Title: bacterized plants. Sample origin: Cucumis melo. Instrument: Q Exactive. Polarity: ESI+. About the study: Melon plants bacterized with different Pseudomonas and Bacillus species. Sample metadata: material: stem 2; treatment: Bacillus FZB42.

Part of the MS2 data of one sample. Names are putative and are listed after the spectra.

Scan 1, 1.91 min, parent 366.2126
msms = [(79.0545,86,"C6H7+"),(80.0499,20,"C5H6N+"),(81.0701,82,"C6H9+"),(82.0650,22,"C5H8N+"),(86.0602,63,"C4H8NO+"),(87.0441,30,"C4H7O2+"),(91.0544,22,"C7H7+"),(93.0700,54,"C7H9+"),(95.0856,19,"C7H11+"),(97.1015,31,"C7H13+"),(104.0708,24,"C4H10NO2+"),(107.0855,79,"C8H11+"),(109.1012,64,"C8H13+"),(120.0658,59,"C4H10NO3+"),(124.1123,94,"C8H14N+"),(125.0962,22,"C8H13O+"),(152.1066,22,"C9H14NO+"),(166.1231,72,"C10H16NO+"),(170.1171,18,"C9H16NO2+"),(184.1338,105,"C10H18NO2+"),(226.1442,18),(256.1544,319,"C13H22NO4+"),(258.1701,68,"C13H24NO4+"),(274.1648,419,"C13H24NO5+ (loss of C3H8O3)"),(292.1757,52,"C13H26NO6+ (loss of C3H6O2)"),(330.1915,31,"C16H28NO6+ (loss of 2 H2O)"),(348.2019,386,"C16H30NO7+ (loss of H2O)"),(366.2127,1000,"C16H32NO8+ (precursor)")]
Scan 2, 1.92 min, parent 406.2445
msms = [(95.0857,138,"C7H11+"),(105.0701,51,"C8H9+"),(119.0857,257,"C9H11+"),(123.0803,42,"C8H11O+"),(133.1014,268,"C10H13+"),(147.1167,54,"C11H15+"),(173.1328,64,"C13H17+"),(175.1484,1000,"C13H19+"),(191.1437,348,"C13H19O+")]
Scan 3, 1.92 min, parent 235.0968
msms = [(115.0542,52,"C9H7+"),(143.0493,112,"C10H7O+ (loss of C3H8O3)"),(160.0521,149,"C10H8O2+•"),(175.0755,1000,"C11H11O2+ (loss of C2H4O2)"),(187.0755,392,"C12H11O2+ (loss of CH4O2)")]
Scan 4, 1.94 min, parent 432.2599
msms = [(85.0651,58,"C5H9O+"),(95.0856,270,"C7H11+"),(113.0597,87,"C6H9O2+"),(119.0859,64,"C9H11+"),(123.0805,201,"C8H11O+"),(135.1169,139,"C10H15+"),(147.1169,55,"C11H15+"),(149.0963,222,"C10H13O+"),(151.1488,53,"C11H19+"),(161.1328,136,"C12H17+"),(163.1119,102,"C11H15O+"),(165.1278,71,"C11H17O+"),(179.1433,50,"C12H19O+"),(189.1276,172,"C13H17O+"),(207.1382,1000,"C13H19O2+"),(225.1486,43,"C13H21O3+")]
Scan 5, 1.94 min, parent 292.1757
msms = [(79.0544,92,"C6H7+"),(81.0700,31,"C6H9+"),(82.0654,36,"C5H8N+"),(83.0856,34,"C6H11+"),(86.0603,25,"C4H8NO+"),(87.0441,40,"C4H7O2+"),(97.1012,39,"C7H13+"),(107.0855,58,"C8H11+"),(109.1013,57,"C8H13+"),(120.0657,35,"C4H10NO3+"),(124.1121,102,"C8H14N+"),(166.1221,37,"C10H16NO+"),(168.1381,25,"C10H18NO+"),(184.1336,136,"C10H18NO2+"),(256.1541,232,"C13H22NO4+ (loss of 2 H2O)"),(274.1648,495,"C13H24NO5+ (loss of H2O)"),(292.1753,1000,"C13H26NO6+ (precursor)")]
Scan 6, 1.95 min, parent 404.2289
msms = [(85.0649,88,"C5H9O+"),(95.0856,520,"C7H11+"),(107.0854,58,"C8H11+"),(113.0597,149,"C6H9O2+"),(119.0856,133,"C9H11+"),(121.1011,62,"C9H13+"),(123.0805,286,"C8H11O+"),(135.1168,212,"C10H15+"),(147.1168,87,"C11H15+"),(149.0963,325,"C10H13O+"),(151.1482,83,"C11H19+"),(161.1326,199,"C12H17+"),(163.1119,130,"C11H15O+"),(165.1276,96,"C11H17O+"),(179.1436,61,"C12H19O+"),(189.1275,224,"C13H17O+"),(207.1381,1000,"C13H19O2+")]
Scan 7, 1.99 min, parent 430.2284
msms = [(85.0286,510,"C4H5O2+"),(87.0443,386,"C4H7O2+"),(97.0285,769,"C5H5O2+"),(115.0391,879,"C5H7O3+"),(119.1068,1000,"C6H15O2+"),(127.0390,202,"C6H7O3+"),(133.0496,735,"C5H9O4+"),(145.0498,281,"C6H9O4+"),(241.0714,72),(259.0811,68)]
Scan 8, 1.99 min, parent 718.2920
msms = [(91.0545,48,"C7H7+"),(103.0545,48,"C8H7+"),(105.0694,46,"C8H9+"),(119.0494,291,"C8H7O+"),(131.0491,419,"C9H7O+"),(133.0280,105,"C8H5O2+"),(133.0649,200,"C9H9O+"),(137.0598,777,"C8H9O2+"),(147.0442,184,"C9H7O2+"),(151.0757,289,"C9H11O2+"),(161.0600,1000,"C10H9O2+"),(163.0752,315,"C10H11O2+"),(165.0550,85,"C9H9O3+"),(175.0753,246,"C11H11O2+"),(179.0704,512,"C10H11O3+"),(187.0758,285,"C12H11O2+"),(217.0858,59,"C13H13O3+"),(279.1022,239,"C18H15O3+"),(311.1281,599,"C19H19O4+"),(326.7863,47),(602.4596,54)]
Scan 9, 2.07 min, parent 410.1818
msms = [(137.0598,1000,"C8H9O2+"),(191.0704,54,"C11H11O3+"),(265.0859,40,"C17H13O3+"),(285.1118,52,"C17H17O4+"),(297.1119,45,"C18H17O4+"),(309.1120,103,"C19H17O4+"),(327.1230,40,"C19H19O5+ (loss of CH9NO3)"),(345.1338,142,"C19H21O6+ (loss of CH7NO2)")]
Scan 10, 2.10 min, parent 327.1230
msms = [(85.0287,154,"C4H5O2+"),(115.0546,52,"C9H7+"),(131.0497,50,"C9H7O+"),(137.0600,1000,"C8H9O2+"),(143.0496,75,"C10H7O+"),(149.0593,59,"C9H9O2+"),(151.1301,50),(161.0601,288,"C10H9O2+"),(175.0753,418,"C11H11O2+"),(203.0707,202,"C12H11O3+"),(207.0808,223,"C15H11O+"),(234.0678,77),(235.0754,215,"C16H11O2+ (loss of C3H8O3)"),(239.1053,69),(249.0912,289,"C17H13O2+ (loss of C2H6O3)"),(263.0698,70,"C17H11O3+ (loss of C2H8O2)"),(265.0855,83,"C17H13O3+ (loss of C2H6O2)"),(266.0934,86),(267.1015,590,"C17H15O3+ (loss of C2H4O2)"),(269.0820,58,"C16H13O4+ (loss of C3H6O)"),(277.0861,562,"C18H13O3+ (loss of CH6O2)"),(284.1047,178,"C17H16O4+•"),(294.0884,534,"C18H14O4+•"),(295.0961,345,"C18H15O4+ (loss of CH4O)"),(297.1115,144,"C18H17O4+ (loss of CH2O)"),(299.1264,91),(309.1119,706,"C19H17O4+ (loss of H2O)"),(327.1230,695,"C19H19O5+ (precursor)")]
Scan 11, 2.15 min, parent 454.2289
msms = [(120.0656,198,"C4H10NO3+"),(184.1334,68,"C10H18NO2+"),(256.1544,62,"C13H22NO4+"),(274.1649,181,"C13H24NO5+"),(292.1755,1000,"C13H26NO6+")]
Scan 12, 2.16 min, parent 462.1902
msms = [(76.0219,459,"C2H6NS+"),(84.0445,90,"C4H6NO+"),(116.0166,128,"C4H6NOS+"),(130.0499,154,"C5H8NO3+"),(137.0961,227,"C9H13O+"),(144.0114,164,"C5H6NO2S+"),(162.0221,671,"C5H8NO3S+"),(177.0336,92),(179.0486,1000),(215.0482,51,"C8H11N2O3S+"),(233.0595,313),(245.0597,59),(308.0910,454,"C10H18N3O6S+")]
Scan 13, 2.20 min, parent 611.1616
msms = [(85.0286,57,"C4H5O2+"),(287.0555,49,"C15H11O6+"),(299.0548,765,"C16H11O6+"),(311.0549,45,"C17H11O6+"),(325.0696,123),(329.0656,1000,"C17H13O7+"),(339.0863,118,"C19H15O6+"),(353.0658,489,"C19H13O7+"),(365.0660,106),(377.0650,103),(383.0759,260,"C20H15O8+"),(395.0759,192),(413.0870,184,"C21H17O9+"),(431.0971,203,"C21H19O10+"),(449.1081,207,"C21H21O11+")]
Scan 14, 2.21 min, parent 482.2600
msms = [(79.0545,79,"C6H7+"),(81.0701,69,"C6H9+"),(85.0286,432,"C4H5O2+"),(87.0442,103,"C4H7O2+"),(91.0544,87,"C7H7+"),(93.0700,719,"C7H9+"),(95.0856,113,"C7H11+"),(97.0285,418,"C5H5O2+"),(97.0649,42,"C6H9O+"),(105.0700,46,"C8H9+"),(107.0856,1000,"C8H11+"),(109.0285,45,"C6H5O2+"),(109.1013,58,"C8H13+"),(115.0391,332,"C5H7O3+"),(121.1013,64,"C9H13+"),(127.0390,207,"C6H7O3+"),(133.0496,274,"C5H9O4+"),(135.1169,901,"C10H15+"),(145.0497,246,"C6H9O4+"),(153.1276,132,"C10H17O+"),(163.0605,44,"C6H11O5+"),(241.0706,58,"C11H13O6+"),(259.0812,60,"C11H15O7+"),(267.1590,53)]
Scan 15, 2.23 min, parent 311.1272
msms = [(133.0286,89,"C8H5O2+"),(137.0598,1000,"C8H9O2+"),(187.0758,207,"C12H11O2+"),(219.0820,155),(247.0754,90,"C17H11O2+ (loss of C2H8O2)"),(251.1059,246),(279.1011,254,"C18H15O3+ (loss of CH4O)"),(283.0962,124,"C17H15O4+ (loss of C2H4)"),(311.1251,217,"C19H19O4+ (precursor)")]
Scan 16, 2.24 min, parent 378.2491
msms = [(85.0286,78,"C4H5O2+"),(93.0701,571,"C7H9+"),(95.0854,77,"C7H11+"),(107.0856,896,"C8H11+"),(135.1168,1000,"C10H15+"),(153.1278,300,"C10H17O+")]
Scan 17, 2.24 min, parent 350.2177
msms = [(79.0545,61,"C6H7+"),(81.0701,50,"C6H9+"),(85.0286,112,"C4H5O2+"),(91.0543,54,"C7H7+"),(93.0700,619,"C7H9+"),(95.0856,164,"C7H11+"),(107.0856,1000,"C8H11+"),(109.1014,52,"C8H13+"),(135.1169,996,"C10H15+"),(153.1276,176,"C10H17O+")]
Scan 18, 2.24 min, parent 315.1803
msms = [(79.0545,101,"C6H7+"),(81.0336,42,"C5H5O+"),(81.0702,208,"C6H9+"),(85.0286,312,"C4H5O2+"),(91.0544,121,"C7H7+"),(93.0700,669,"C7H9+"),(95.0492,44,"C6H7O+"),(95.0855,405,"C7H11+"),(97.0649,41,"C6H9O+"),(105.0700,79,"C8H9+"),(107.0856,1000,"C8H11+"),(109.1013,75,"C8H13+"),(119.0859,133,"C9H11+"),(127.0390,90,"C6H7O3+"),(133.1011,44,"C10H13+"),(135.1169,795,"C10H15+"),(137.1328,87,"C10H17+"),(147.1172,110,"C11H15+"),(153.1278,233,"C10H17O+"),(159.1174,81,"C12H15+"),(163.1115,74,"C11H15O+"),(165.1276,230,"C11H17O+"),(171.1175,74,"C13H15+"),(261.1488,89,"C16H21O3+ (loss of 3 H2O)"),(279.1599,89,"C16H23O4+ (loss of 2 H2O)"),(297.1703,46,"C16H25O5+ (loss of H2O)"),(315.1803,86,"C16H27O6+ (precursor)")]
Scan 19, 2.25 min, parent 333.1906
msms = [(85.0286,68,"C4H5O2+"),(89.9867,56),(92.8583,55),(93.0700,616,"C7H9+"),(95.0854,61,"C7H11+"),(107.0857,1000,"C8H11+"),(135.1170,712,"C10H15+"),(199.0957,66,"C10H15O4+")]
Scan 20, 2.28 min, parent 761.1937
msms = [(151.0391,1000,"C8H7O3+"),(169.0496,97,"C8H9O4+"),(295.0809,61,"C14H15O7+"),(299.0549,370,"C16H11O6+"),(311.0553,55,"C17H11O6+"),(329.0650,678,"C17H13O7+"),(353.0660,314,"C19H13O7+"),(377.0652,57,"C21H13O7+"),(383.0755,137,"C20H15O8+"),(395.0763,127,"C21H15O8+"),(413.0868,83,"C21H17O9+"),(431.0974,152,"C21H19O10+"),(449.1066,138)]
Scan 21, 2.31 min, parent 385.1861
msms = [(87.0442,175,"C4H7O2+"),(109.0649,146,"C7H9O+"),(121.0649,229,"C8H9O+"),(137.0962,803,"C9H13O+"),(149.0598,74,"C9H9O2+"),(149.0961,40,"C10H13O+"),(159.1169,46,"C12H15+"),(163.1117,60,"C11H15O+"),(177.1274,82,"C12H17O+"),(205.1228,48,"C13H17O2+"),(223.1332,1000,"C13H19O3+")]
Scan 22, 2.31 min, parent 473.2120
msms = [(85.0287,246,"C4H5O2+"),(97.0287,143,"C5H5O2+"),(115.0394,82,"C5H7O3+"),(140.0682,85),(144.0810,670,"C10H10N+"),(158.0969,126,"C11H12N+"),(160.0766,65,"C10H10NO+"),(162.0914,983,"C10H12NO+"),(174.0917,95,"C11H12NO+"),(186.0907,533,"C12H12NO+"),(204.1023,1000,"C12H14NO2+"),(258.1124,142,"C15H16NO3+"),(270.1120,71),(276.1230,367,"C15H18NO4+"),(288.1223,106),(294.1324,100),(306.1348,406,"C16H20NO5+"),(438.1770,85,"C21H28NO9+ (loss of H2O + NH3)")]

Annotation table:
1 (366.2126): Composition C16H32NO8+; not identified further. Confidence 0.98.
2 (406.2445): Likely formula C19H32O8 ([M+NH4]+, ion C19H36NO8+). Confidence 0.96.
3 (235.0968): Composition C13H15O4+; not identified further. Confidence 1.00.
4 (432.2599): Likely formula C21H34O8 ([M+NH4]+, ion C21H38NO8+).
5 (292.1757): Composition C13H26NO6+; not identified further. Confidence 0.99.
Structure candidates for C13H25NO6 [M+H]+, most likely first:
O=C(O)CCCCCCCC(=O)NC(CO)(CO)CO (in silico) 7%
O=C(O)CCCCCCCC(=O)NCC(O)C(O)CO (in silico) 3%
something else 90%
6 (404.2289): Likely formula C19H30O8 ([M+NH4]+, ion C19H34NO8+). Confidence 0.98.
7 (430.2284): Composition C17H36NO11+; not identified further. Likely class: Fatty Acyls. Confidence 1.00.
8 (718.2920): Likely formula C32H44O17 ([M+NH4]+, ion C32H48NO17+).
Structure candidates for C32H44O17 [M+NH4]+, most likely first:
COc1cc(C=CCOC2OC(CO)C(O)C(O)C2O)ccc1OC(CO)C(O)c1ccc(OC2OC(CO)C(O)C(O)C2O)c(OC)c1 14%
COc1cc(C=CCO)ccc1OC(CO)C(OC1OC(CO)C(O)C(O)C1O)c1ccc(OC2OC(CO)C(O)C(O)C2O)c(OC)c1 (in silico) 3%
something else 83%
9 (410.1818): Likely formula C20H24O8 ([M+NH4]+, ion C20H28NO8+).
Structure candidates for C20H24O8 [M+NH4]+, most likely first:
Massoniresinol, COc1cc(CC2(O)COC(c3ccc(O)c(OC)c3)C2(O)CO)ccc1O 9%
COc1cc(C2Oc3c(OC)cc(C(O)C(O)CO)cc3C2CO)ccc1O 6%
something else 85%
10 (327.1230): Composition C19H19O5+; not identified further.
11 (454.2289): Composition C19H36NO11+; not identified further. Likely class: Fatty Acyls. Confidence 0.93.
12 (462.1902): Likely formula C19H31N3O8S ([M+H]+, ion C19H32N3O8S+). Likely class: Carboxylic acids and derivatives. Confidence 0.94.
13 (611.1616): Composition C27H31O16+; not identified further. Likely class: Flavonoids.
14 (482.2600): Likely formula C21H36O11 ([M+NH4]+, ion C21H40NO11+). Likely class: Prenol lipids. Confidence 0.99.
15 (311.1272): Composition C19H19O4+; not identified further.
Structure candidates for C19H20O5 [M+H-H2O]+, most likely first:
COc1cc(C2COc3c(OC)cc(C=CCO)cc32)ccc1O 8%
COc1cc(C2Oc3ccc(C=CCO)cc3C2OC)ccc1O 3%
something else 89%
16 (378.2491): Likely formula C18H32O7 ([M+NH4]+, ion C18H36NO7+). Confidence 0.97.
17 (350.2177): Likely formula C16H28O7 ([M+NH4]+, ion C16H32NO7+). Likely class: Prenol lipids. Confidence 0.99.
Structure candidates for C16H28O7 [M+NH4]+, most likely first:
CC(C)C1(OC2OC(CO)C(O)C(O)C2O)CC=C(CO)CC1 5%
CC(C)=CCC(O)C(C)=CCOC1OC(CO)C(O)C(O)C1O 5%
something else 90%
18 (315.1803): Composition C16H27O6+; not identified further. Confidence 0.99.
19 (333.1906): Likely formula C16H28O7 ([M+H]+, ion C16H29O7+). Confidence 0.91.
20 (761.1937): Likely formula C35H36O19 ([M+H]+, ion C35H37O19+). Likely class: Flavonoids.
Structure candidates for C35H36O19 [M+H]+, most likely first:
COc1cc(C(=O)OCC2OC(OC3C(c4c(O)cc5oc(-c6ccc(O)c(O)c6)cc(=O)c5c4O)OC(CO)C(O)C3O)C(O)C(O)C2O)ccc1O (in silico) 16%
COc1cc(C(=O)OCC2OC(Oc3cc4oc(-c5ccc(O)c(O)c5)cc(=O)c4c(O)c3C3OC(CO)C(O)C(O)C3O)C(O)C(O)C2O)ccc1O (in silico) 6%
something else 78%
21 (385.1861): Likely formula C19H28O8 ([M+H]+, ion C19H29O8+). Confidence 0.98.
Structure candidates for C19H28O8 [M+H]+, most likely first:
CC1=CC(=O)CC(C)(C)C1C=CC(=O)COC1OC(CO)C(O)C(O)C1O (in silico) 10%
Excoecarioside B, CC1C=CC2(O1)C(COC1OC(CO)C(O)C(O)C1O)=CC(=O)CC2(C)C 7%
something else 83%
22 (473.2120): Likely formula C21H29NO10 ([M+NH4]+, ion C21H33N2O10+).
